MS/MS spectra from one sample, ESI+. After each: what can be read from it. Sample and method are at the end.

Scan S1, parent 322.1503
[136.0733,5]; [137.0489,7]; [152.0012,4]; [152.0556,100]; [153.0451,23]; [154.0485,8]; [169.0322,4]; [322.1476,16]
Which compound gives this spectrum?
Likely formula C14H19N5O4 ([M+H]+, ion C14H20N5O4+). Estimated probability 0.98. Retention time: 3.1 min.
Chance of each structure for C14H19N5O4 [M+H]+: O=C(O)CCCCCCCC(=O)Nc1nc2[nH]cnc2c(=O)[nH]1 (in silico) (0.23); other (0.77)

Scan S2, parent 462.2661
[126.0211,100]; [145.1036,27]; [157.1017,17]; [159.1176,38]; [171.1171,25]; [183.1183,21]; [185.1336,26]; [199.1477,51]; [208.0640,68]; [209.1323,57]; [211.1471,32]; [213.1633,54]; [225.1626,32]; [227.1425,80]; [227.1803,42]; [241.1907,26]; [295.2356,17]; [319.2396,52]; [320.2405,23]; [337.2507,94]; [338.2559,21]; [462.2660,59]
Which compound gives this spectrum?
Peaks explained: 337.2507 C24H33O+, 126.0211 C2H8NO3S+. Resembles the [M+H-2H2O]+ spectrum of Taurodeoxycholic acid (CC(CCC(=O)NCCS(=O)(=O)O)C1CCC2C3CCC4CC(O)CCC4(C)C3CC(O)C12C, m/z 464.2829); the precursor differs by -H2. That gives C26H40NO4S+. The scaffold is a hypothesis. Retention time: 3.8 min.

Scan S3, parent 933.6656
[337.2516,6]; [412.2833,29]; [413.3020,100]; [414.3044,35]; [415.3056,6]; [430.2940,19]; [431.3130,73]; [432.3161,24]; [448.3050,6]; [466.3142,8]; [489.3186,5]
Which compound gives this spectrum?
Main product ions: 489.3186 C29H45O6+, 431.3130 C27H43O4+, 413.3020 C27H41O3+, 337.2516 C24H33O+. Composition C54H93O12+; not identified further. Class: Steroids and steroid derivatives. Estimated probability 0.99. Retention time: 5.2 min.
Chance of each structure for C27H46O6 [2M+H]+: CC(CCC(O)C(C)C(=O)O)C1CCC2C3C(O)CC4CC(O)CCC4(C)C3CC(O)C12C (0.30); CC(CCCC(C)(O)C(=O)O)C1CCC2C3C(O)CC4CC(O)CCC4(C)C3CC(O)C12C (0.08); CC(CCCC(CO)C(=O)O)C1CCC2C3C(O)CC4CC(O)CCC4(C)C3CC(O)C12C (0.06); CC(CCCC(C)C1C(O)CC2C3C(O)CC4CC(O)CCC4(C)C3CC(O)C21C)C(=O)O (0.04); other (0.52)

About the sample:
Source given for the study: animalia
MS platform: maXis
Preparation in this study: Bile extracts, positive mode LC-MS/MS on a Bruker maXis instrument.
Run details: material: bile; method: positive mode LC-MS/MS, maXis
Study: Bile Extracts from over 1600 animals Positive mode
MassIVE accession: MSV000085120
